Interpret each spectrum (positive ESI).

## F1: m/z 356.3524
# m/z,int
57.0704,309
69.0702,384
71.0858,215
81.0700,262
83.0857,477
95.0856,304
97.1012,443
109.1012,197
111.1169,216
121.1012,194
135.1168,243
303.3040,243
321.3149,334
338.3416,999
Likely formula C22H45NO2 ([M+H]+, ion C22H46NO2+). Class: Fatty Acyls. Confidence 0.93. Elutes at 164 s.
Peaks:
57.0704 C4H9+
69.0702 C5H9+
71.0858 C5H11+
81.0700 C6H9+
83.0857 C6H11+
95.0856 C7H11+
97.1012 C7H13+
109.1012 C8H13+
111.1169 C8H15+
121.1012 C9H13+
135.1168 C10H15+
303.3040 C22H39+ (loss of 2 H2O + NH3)
321.3149 C22H41O+ (loss of H2O + NH3)
338.3416 C22H44NO+ (loss of H2O)

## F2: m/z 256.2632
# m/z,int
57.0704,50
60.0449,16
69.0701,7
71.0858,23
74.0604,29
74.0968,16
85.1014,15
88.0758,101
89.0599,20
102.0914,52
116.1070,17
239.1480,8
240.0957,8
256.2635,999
Formula C16H33NO, ion [M+H]+. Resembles Palmitamide (CCCCCCCCCCCCCCCC(N)=O) but not peak for peak; possibly an isomer. The spectrum does not place double bonds or branches. Compound class: Lipids and lipid-like molecules / Fatty Acyls. Elutes at 165 s.
Peaks:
57.0704 C4H9+
69.0701 C5H9+
71.0858 C5H11+
74.0604 C3H8NO+
85.1014 C6H13+
88.0758 C4H10NO+
102.0914 C5H12NO+
116.1070 C6H14NO+
256.2635 C16H34NO+ (precursor)

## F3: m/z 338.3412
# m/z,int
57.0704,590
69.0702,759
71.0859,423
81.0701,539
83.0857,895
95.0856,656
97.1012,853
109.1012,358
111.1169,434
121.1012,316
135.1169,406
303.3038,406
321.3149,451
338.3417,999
Ion formula C22H44NO+; adduct and structure open. Class: Fatty Acyls. Confidence 1.00. Elutes at 166 s.
Peaks:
57.0704 C4H9+
69.0702 C5H9+
71.0859 C5H11+
81.0701 C6H9+
83.0857 C6H11+
95.0856 C7H11+
97.1012 C7H13+
109.1012 C8H13+
111.1169 C8H15+
121.1012 C9H13+
135.1169 C10H15+
303.3038 C22H39+ (loss of H2O + NH3)
321.3149 C22H41O+ (loss of NH3)
338.3417 C22H44NO+ (precursor)

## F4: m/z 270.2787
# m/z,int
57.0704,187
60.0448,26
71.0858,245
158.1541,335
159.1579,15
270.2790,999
Likely formula C17H35NO ([M+H]+, ion C17H36NO+). Confidence 0.97. Elutes at 166 s.
Structure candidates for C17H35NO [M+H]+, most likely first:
N,N-bis(2-ethylhexyl)formamide, CCCCC(CC)CN(C=O)CC(CC)CCCC (15%)
N,N-dioctylformamide, CCCCCCCCN(C=O)CCCCCCCC (6%)
N-octylnonanamide, CCCCCCCCNC(=O)CCCCCCCC (4%)
other (75%)
Peaks:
57.0704 C4H9+
60.0448 C2H6NO+
71.0858 C5H11+
158.1541 C9H20NO+
270.2790 C17H36NO+ (precursor)

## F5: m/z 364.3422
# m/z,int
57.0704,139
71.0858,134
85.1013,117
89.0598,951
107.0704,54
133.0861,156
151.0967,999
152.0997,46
Likely formula C20H42O4 ([M+NH4]+, ion C20H46NO4+). Class: Organooxygen compounds. Confidence 0.96. Elutes at 167 s.
Structure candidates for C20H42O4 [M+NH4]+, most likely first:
2-[2-(2-tetradecoxyethoxy)ethoxy]ethanol, CCCCCCCCCCCCCCOCCOCCOCCO (56%)
other (44%)
Peaks:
57.0704 C4H9+
71.0858 C5H11+
85.1013 C6H13+
107.0704 C4H11O3+
151.0967 C6H15O4+

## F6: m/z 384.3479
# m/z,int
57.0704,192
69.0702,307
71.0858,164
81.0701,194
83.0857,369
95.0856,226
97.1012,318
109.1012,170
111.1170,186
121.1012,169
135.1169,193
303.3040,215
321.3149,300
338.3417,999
Likely formula C23H45NO3 ([M+H]+, ion C23H46NO3+). Confidence 0.98. Elutes at 170 s.
Peaks:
57.0704 C4H9+
69.0702 C5H9+
71.0858 C5H11+
81.0701 C6H9+
83.0857 C6H11+
95.0856 C7H11+
97.1012 C7H13+
109.1012 C8H13+
111.1170 C8H15+
121.1012 C9H13+
135.1169 C10H15+
303.3040 C22H39+ (loss of CH7NO3)
321.3149 C22H41O+ (loss of CH5NO2)
338.3417 C22H44NO+ (loss of CH2O2)

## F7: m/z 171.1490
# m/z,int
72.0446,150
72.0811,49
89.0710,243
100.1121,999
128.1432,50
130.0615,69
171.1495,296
Likely formula C9H18N2O ([M+H]+, ion C9H19N2O+). Confidence 0.90. Elutes at 172 s.
Peaks:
72.0446 C3H6NO+ (loss of C6H13N)
72.0811 C4H10N+ (loss of C5H9NO)
89.0710 C3H9N2O+ (loss of C6H10)
100.1121 C6H14N+ (loss of C3H5NO)
128.1432 C8H18N+ (loss of HNCO)
171.1495 C9H19N2O+ (precursor)

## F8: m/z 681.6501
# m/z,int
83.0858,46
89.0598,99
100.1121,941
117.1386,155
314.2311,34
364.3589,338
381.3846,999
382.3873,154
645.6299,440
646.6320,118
Likely formula C42H84N2O4 ([M+H]+, ion C42H85N2O4+). Class: Fatty Acyls. Confidence 0.98. Elutes at 185 s.
Structure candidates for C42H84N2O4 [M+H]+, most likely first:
CCCCCCC(O)CCCCCCCCCCC(=O)NCCCCCCNC(=O)CCCCCCCCCCC(O)CCCCCC (30%)
other (70%)
Peaks:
83.0858 C6H11+
100.1121 C6H14N+
117.1386 C6H17N2+
364.3589 C24H46NO+
381.3846 C24H49N2O+
645.6299 C42H81N2O2+ (loss of 2 H2O)

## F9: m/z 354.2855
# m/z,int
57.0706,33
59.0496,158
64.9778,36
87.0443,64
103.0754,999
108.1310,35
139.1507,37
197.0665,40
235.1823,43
Likely formula C17H36O6 ([M+NH4]+, ion C17H40NO6+). Class: Organooxygen compounds. Confidence 0.92. Elutes at 192 s.
Structure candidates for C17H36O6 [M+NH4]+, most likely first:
CCCCOCCOCCOCOCCOCCOCCCC (40%)
other (60%)
Peaks:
59.0496 C3H7O+
87.0443 C4H7O2+
103.0754 C5H11O2+

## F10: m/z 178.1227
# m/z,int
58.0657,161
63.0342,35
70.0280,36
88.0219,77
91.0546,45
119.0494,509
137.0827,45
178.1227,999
Ion formula C11H16NO+; adduct and structure open. Confidence 1.00. Elutes at 193 s.
Structure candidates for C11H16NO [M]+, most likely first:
(3-formylphenyl)methyl-trimethylazanium, C[N+](C)(C)Cc1cccc(C=O)c1 (34%)
(2-formylphenyl)methyl-trimethylazanium, C[N+](C)(C)Cc1ccccc1C=O (27%)
trimethyl(phenacyl)azanium, C[N+](C)(C)CC(=O)c1ccccc1 (16%)
(4-formylphenyl)methyl-trimethylazanium, C[N+](C)(C)Cc1ccc(C=O)cc1 (4%)
other (19%)
Peaks:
58.0657 C3H8N+
70.0280 C3H4NO+
91.0546 C7H7+ (loss of C4H9NO)
119.0494 C8H7O+ (loss of C3H9N)
178.1227 C11H16NO+ (precursor)

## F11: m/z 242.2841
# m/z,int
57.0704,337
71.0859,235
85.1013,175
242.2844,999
Ion formula C16H36N+; adduct and structure open. Class: Organonitrogen compounds. Confidence 1.00. Elutes at 194 s.
Peaks:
57.0704 C4H9+
71.0859 C5H11+
85.1013 C6H13+
242.2844 C16H36N+ (precursor)

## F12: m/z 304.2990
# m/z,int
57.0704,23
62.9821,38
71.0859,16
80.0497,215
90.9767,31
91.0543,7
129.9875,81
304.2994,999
[M]+ of C21H38N: Cetylpyridinium, CCCCCCCCCCCCCCCC[n+]1ccccc1, or an isomer much like it. Class: Pyridines and derivatives. Confidence 0.92. Elutes at 205 s.
Structure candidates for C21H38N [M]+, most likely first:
Cetylpyridinium, CCCCCCCCCCCCCCCC[n+]1ccccc1 (92%)
other (8%)
Peaks:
57.0704 C4H9+
71.0859 C5H11+
80.0497 C5H6N+
304.2994 C21H38N+ (precursor)

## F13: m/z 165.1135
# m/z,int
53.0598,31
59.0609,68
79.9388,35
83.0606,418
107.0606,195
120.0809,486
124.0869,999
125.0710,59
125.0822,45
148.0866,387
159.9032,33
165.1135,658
Ion formula C8H13N4+; adduct and structure open. Confidence 1.00. Elutes at 217 s.
Peaks:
59.0609 C2H7N2+
83.0606 C4H7N2+ (loss of C4H6N2)
107.0606 C6H7N2+ (loss of C2H6N2)
124.0869 C6H10N3+ (loss of C2H3N)
125.0822 C5H9N4+ (loss of C3H4)
148.0866 C8H10N3+ (loss of NH3)
165.1135 C8H13N4+ (precursor)

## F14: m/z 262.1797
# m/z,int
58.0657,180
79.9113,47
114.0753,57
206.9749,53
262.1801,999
Ion formula C16H24NO2+; adduct and structure open. Confidence 0.93. Elutes at 225 s.
Structure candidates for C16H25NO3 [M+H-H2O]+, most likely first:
Axomadol, COc1cccc(C2(O)CC(O)CCC2CN(C)C)c1 (30%)
other (70%)
Peaks:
58.0657 C3H8N+
262.1801 C16H24NO2+ (precursor)

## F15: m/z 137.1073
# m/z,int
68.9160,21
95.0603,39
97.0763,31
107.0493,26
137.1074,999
Likely formula C8H12N2 ([M+H]+, ion C8H13N2+). Confidence 0.97. Elutes at 225 s.
Structure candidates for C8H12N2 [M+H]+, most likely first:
2-Isopropyl-5-methylpyrazine, Cc1cnc(C(C)C)cn1 (38%)
2-methylidene-1-propan-2-ylpyrazine, C=C1C=NC=CN1C(C)C (3%)
other (59%)
Peaks:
95.0603 C5H7N2+ (loss of C3H6)
97.0763 C5H9N2+ (loss of C3H4)
137.1074 C8H13N2+ (precursor)

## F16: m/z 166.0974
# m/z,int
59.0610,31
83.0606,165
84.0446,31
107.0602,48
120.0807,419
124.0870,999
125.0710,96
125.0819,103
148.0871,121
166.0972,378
Likely formula C8H11N3O ([M+H]+, ion C8H12N3O+). Confidence 0.82. Elutes at 227 s.
Structure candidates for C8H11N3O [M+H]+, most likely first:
N-(4,6-dimethylpyrimidin-2-yl)acetamide, CC(=O)Nc1nc(C)cc(C)n1 (10%)
other (90%)
Peaks:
83.0606 C4H7N2+ (loss of C4H5NO)
107.0602 C6H7N2+ (loss of C2H5NO)
124.0870 C6H10N3+ (loss of C2H2O)
125.0710 C6H9N2O+ (loss of C2H3N)
148.0871 C8H10N3+ (loss of H2O)
166.0972 C8H12N3O+ (precursor)

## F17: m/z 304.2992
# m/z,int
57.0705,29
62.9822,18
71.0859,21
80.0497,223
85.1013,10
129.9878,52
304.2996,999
[M]+ of C21H38N: Cetylpyridinium, CCCCCCCCCCCCCCCC[n+]1ccccc1, or an isomer much like it. Class: Pyridines and derivatives. Confidence 0.92. Elutes at 235 s.
Structure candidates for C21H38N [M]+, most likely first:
Cetylpyridinium, CCCCCCCCCCCCCCCC[n+]1ccccc1 (92%)
other (8%)
Peaks:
57.0705 C4H9+
71.0859 C5H11+
80.0497 C5H6N+
85.1013 C6H13+
304.2996 C21H38N+ (precursor)

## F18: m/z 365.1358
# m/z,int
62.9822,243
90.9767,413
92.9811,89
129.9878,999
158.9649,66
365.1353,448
Unassigned. Elutes at 240 s.

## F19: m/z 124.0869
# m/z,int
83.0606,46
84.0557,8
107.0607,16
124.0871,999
Ion formula C6H10N3+; adduct and structure open. Confidence 1.00. Elutes at 241 s.
Peaks:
83.0606 C4H7N2+ (loss of C2H3N)
84.0557 C3H6N3+ (loss of C3H4)
107.0607 C6H7N2+ (loss of NH3)
124.0871 C6H10N3+ (precursor)

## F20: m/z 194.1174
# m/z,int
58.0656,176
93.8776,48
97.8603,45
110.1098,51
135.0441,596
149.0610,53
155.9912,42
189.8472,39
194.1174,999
Likely formula C11H15NO2 ([M+H]+, ion C11H16NO2+). Confidence 0.94. Elutes at 245 s.
Structure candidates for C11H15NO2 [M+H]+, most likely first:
1,3-Benzodioxolylbutanamine, CCC(N)Cc1ccc2c(c1)OCO2 (9%)
CNC(C)Cc1cccc(C(=O)O)c1 (in silico) (5%)
other (86%)
Peaks:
58.0656 C3H8N+
135.0441 C8H7O2+ (loss of C3H9N)
194.1174 C11H16NO2+ (precursor)

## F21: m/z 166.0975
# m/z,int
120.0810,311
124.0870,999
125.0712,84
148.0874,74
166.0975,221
Likely formula C8H11N3O ([M+H]+, ion C8H12N3O+). Confidence 0.85. Elutes at 258 s.
Peaks:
124.0870 C6H10N3+ (loss of C2H2O)
125.0712 C6H9N2O+ (loss of C2H3N)
148.0874 C8H10N3+ (loss of H2O)
166.0975 C8H12N3O+ (precursor)

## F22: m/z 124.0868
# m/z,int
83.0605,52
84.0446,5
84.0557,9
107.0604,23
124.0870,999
Ion formula C6H10N3+; adduct and structure open. Confidence 1.00. Elutes at 288 s.
Peaks:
83.0605 C4H7N2+ (loss of C2H3N)
84.0557 C3H6N3+ (loss of C3H4)
107.0604 C6H7N2+ (loss of NH3)
124.0870 C6H10N3+ (precursor)

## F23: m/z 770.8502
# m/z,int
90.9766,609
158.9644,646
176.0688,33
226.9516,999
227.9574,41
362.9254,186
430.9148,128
Unknown. Elutes at 304 s.

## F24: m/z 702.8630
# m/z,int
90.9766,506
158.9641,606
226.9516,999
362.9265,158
Unknown. Elutes at 324 s.

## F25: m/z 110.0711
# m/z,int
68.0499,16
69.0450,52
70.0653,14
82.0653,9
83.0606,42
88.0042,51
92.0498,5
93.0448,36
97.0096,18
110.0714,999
Ion formula C5H8N3+; adduct and structure open. Confidence 1.00. Elutes at 329 s.
Peaks:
68.0499 C4H6N+ (loss of CH2N2)
69.0450 C3H5N2+ (loss of C2H3N)
70.0653 C4H8N+ (loss of CN2)
83.0606 C4H7N2+ (loss of HCN)
93.0448 C5H5N2+ (loss of NH3)
110.0714 C5H8N3+ (precursor)

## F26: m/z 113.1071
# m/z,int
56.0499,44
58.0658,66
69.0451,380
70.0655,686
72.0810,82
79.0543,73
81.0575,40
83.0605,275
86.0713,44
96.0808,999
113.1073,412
Likely formula C6H12N2 ([M+H]+, ion C6H13N2+). Confidence 0.97. Elutes at 343 s.
Structure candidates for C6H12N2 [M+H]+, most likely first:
2,4,5-trimethyl-2,3-dihydro-1H-imidazole, CC1=C(C)NC(C)N1 (6%)
5,6-dimethyl-1,2,3,6-tetrahydropyrazine, CC1=NCCNC1C (6%)
other (88%)
Peaks:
56.0499 C3H6N+ (loss of C3H7N)
58.0658 C3H8N+ (loss of C3H5N)
69.0451 C3H5N2+ (loss of C3H8)
70.0655 C4H8N+ (loss of C2H5N)
72.0810 C4H10N+ (loss of C2H3N)
83.0605 C4H7N2+ (loss of C2H6)
96.0808 C6H10N+ (loss of NH3)
113.1073 C6H13N2+ (precursor)

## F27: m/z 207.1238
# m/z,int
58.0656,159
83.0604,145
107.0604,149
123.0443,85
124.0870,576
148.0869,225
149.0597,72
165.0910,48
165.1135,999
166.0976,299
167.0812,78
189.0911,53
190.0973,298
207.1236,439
Ion formula C10H15N4O+; adduct and structure open. Confidence 1.00. Elutes at 347 s.
Peaks:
58.0656 C3H8N+
83.0604 C4H7N2+
107.0604 C6H7N2+
124.0870 C6H10N3+ (loss of C4H5NO)
148.0869 C8H10N3+ (loss of C2H5NO)
165.1135 C8H13N4+ (loss of C2H2O)
166.0976 C8H12N3O+ (loss of C2H3N)
190.0973 C10H12N3O+ (loss of NH3)
207.1236 C10H15N4O+ (precursor)

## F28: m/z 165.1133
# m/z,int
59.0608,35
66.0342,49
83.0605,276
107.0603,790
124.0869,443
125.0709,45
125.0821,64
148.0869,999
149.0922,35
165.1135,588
Ion formula C8H13N4+; adduct and structure open. Confidence 1.00. Elutes at 348 s.
Peaks:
66.0342 C4H4N+ (loss of C4H9N3)
83.0605 C4H7N2+ (loss of C4H6N2)
107.0603 C6H7N2+ (loss of C2H6N2)
124.0869 C6H10N3+ (loss of C2H3N)
125.0821 C5H9N4+ (loss of C3H4)
148.0869 C8H10N3+ (loss of NH3)
165.1135 C8H13N4+ (precursor)

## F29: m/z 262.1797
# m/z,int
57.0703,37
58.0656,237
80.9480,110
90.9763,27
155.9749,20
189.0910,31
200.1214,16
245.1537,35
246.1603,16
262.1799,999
Ion formula C16H24NO2+; adduct and structure open. Confidence 0.99. Elutes at 355 s.
Peaks:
57.0703 C4H9+
58.0656 C3H8N+
189.0910 C12H13O2+ (loss of C4H11N)
245.1537 C16H21O2+ (loss of NH3)
262.1799 C16H24NO2+ (precursor)
